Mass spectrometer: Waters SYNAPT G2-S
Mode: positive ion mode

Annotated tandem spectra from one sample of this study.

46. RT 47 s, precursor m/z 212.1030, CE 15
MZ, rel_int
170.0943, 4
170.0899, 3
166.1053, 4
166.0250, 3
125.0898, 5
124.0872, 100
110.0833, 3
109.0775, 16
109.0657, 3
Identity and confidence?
Ion C9H14N3O3+, likely [M+H]+ of C9H13N3O3; structure open. Class: Carboxylic acids and derivatives.
Peaks: 109.0775 = C6H9N2+; 124.0872 = C6H10N3+
Possible structures for C9H13N3O3 [M+H]+ (probability): N-Acetyl-1-methyl-histidine, CC(=O)NC(Cc1cn(C)cn1)C(=O)O, p=31%; other, p=69%

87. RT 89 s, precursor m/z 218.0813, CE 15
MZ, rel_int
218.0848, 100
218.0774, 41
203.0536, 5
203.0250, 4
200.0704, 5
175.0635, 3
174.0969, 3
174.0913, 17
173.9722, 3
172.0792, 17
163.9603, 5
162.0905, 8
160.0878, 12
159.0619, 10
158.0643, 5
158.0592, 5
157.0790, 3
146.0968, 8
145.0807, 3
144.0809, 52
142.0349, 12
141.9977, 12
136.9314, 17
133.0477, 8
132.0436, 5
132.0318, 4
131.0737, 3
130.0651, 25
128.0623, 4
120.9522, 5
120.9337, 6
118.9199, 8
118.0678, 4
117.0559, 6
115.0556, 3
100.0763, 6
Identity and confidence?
Composition C12H12NO3+; not identified further.
Peaks: 115.0556 = C9H7+; 130.0651 = C9H8N+; 132.0436 = C8H6NO+; 144.0809 = C10H10N+; 146.0968 = C10H12N+; 158.0592 = C10H8NO+; 162.0905 = C10H12NO+; 174.0913 = C11H12NO+; 200.0704 = C12H10NO2+
Possible structures for C12H11NO3 [M+H]+ (probability): 3-(indol-3-yl)-2-oxobutyric acid, CC(C(=O)C(=O)O)c1c[nH]c2ccccc12, p=10%; other, p=90%

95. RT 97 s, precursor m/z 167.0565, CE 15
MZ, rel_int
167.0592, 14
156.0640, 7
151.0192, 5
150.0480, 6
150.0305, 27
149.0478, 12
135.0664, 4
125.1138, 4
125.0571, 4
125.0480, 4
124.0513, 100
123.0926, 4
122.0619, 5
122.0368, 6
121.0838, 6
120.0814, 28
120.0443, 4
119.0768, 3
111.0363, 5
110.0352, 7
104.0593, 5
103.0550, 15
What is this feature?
Ion C6H7N4O2+, likely [M+H]+ of C6H6N4O2; structure open. Class: Imidazopyrimidines.
Peaks: 110.0352 = C4H4N3O+; 124.0513 = C5H6N3O+; 150.0305 = C6H4N3O2+
Possible structures for C6H6N4O2 [M+H]+ (probability): 7-methylxanthine, Cn1cnc2nc(O)nc(O)c21, p=47%; 3-Methylxanthine, Cn1c(=O)[nH]c(=O)c2[nH]cnc21, p=7%; 9-Methylxanthine, Cn1cnc2c(=O)[nH]c(=O)[nH]c21, p=4%; other, p=42%

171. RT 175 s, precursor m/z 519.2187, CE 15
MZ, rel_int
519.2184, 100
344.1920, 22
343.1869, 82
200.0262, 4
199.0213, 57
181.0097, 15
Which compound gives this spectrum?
Ion C25H36NaO10+, likely [M+Na]+ of C25H36O10; structure open.
Peaks: 181.0097 = C6H6NaO5+; 199.0213 = C6H8NaO6+; 343.1869 = C19H28NaO4+; 519.2184 = precursor

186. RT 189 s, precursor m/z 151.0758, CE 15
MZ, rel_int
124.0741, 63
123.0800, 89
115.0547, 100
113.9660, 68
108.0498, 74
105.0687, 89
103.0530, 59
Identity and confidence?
Composition C9H11O2+; not identified further.
Peaks: 103.0530 = C8H7+; 105.0687 = C8H9+; 115.0547 = C9H7+; 123.0800 = C8H11O+
Possible structures for C9H10O2 [M+H]+ (probability): 3-oxotricyclo[3.3.0.02,8]octane-1-carbaldehyde, O=CC12C3CCC1C2C(=O)C3, p=14%; 7-methyl-4,5-dihydro-3H-cyclopenta[c]pyran-1-one, CC1=CCC2=C1C(=O)OCC2, p=11%; 3,3a,6,7-tetrahydrocyclohepta[c]furan-1-one, O=C1OCC2C=CCCC=C12, p=4%; other, p=71%

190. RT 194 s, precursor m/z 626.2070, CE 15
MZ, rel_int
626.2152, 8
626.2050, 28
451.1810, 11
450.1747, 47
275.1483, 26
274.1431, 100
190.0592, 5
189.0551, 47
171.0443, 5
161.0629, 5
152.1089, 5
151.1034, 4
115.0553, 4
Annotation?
Ion C28H36NO15+, likely [M+H]+ of C28H35NO15; structure open.
Peaks: 171.0443 = C11H7O2+; 189.0551 = C11H9O3+; 274.1431 = C16H20NO3+; 450.1747 = C22H28NO9+; 626.2050 = precursor; 626.2152 = precursor

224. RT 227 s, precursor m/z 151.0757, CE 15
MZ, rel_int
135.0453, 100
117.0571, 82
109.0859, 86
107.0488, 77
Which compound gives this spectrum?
Composition C9H11O2+; not identified further.
Peaks: 107.0488 = C7H7O+; 135.0453 = C8H7O2+

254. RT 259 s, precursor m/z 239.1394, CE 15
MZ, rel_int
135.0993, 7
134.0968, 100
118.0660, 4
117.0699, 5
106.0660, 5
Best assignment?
Ion C12H19N2O3+, likely [M+H]+ of C12H18N2O3; structure open. Class: Carboxylic acids and derivatives.
Peaks: 106.0660 = C7H8N+; 117.0699 = C9H9+; 118.0660 = C8H8N+; 134.0968 = C9H12N+
Possible structures for C12H18N2O3 [M+H]+ (probability): CC(=O)NC(CCCCn1cccc1)C(=O)O (in silico), p=21%; other, p=79%
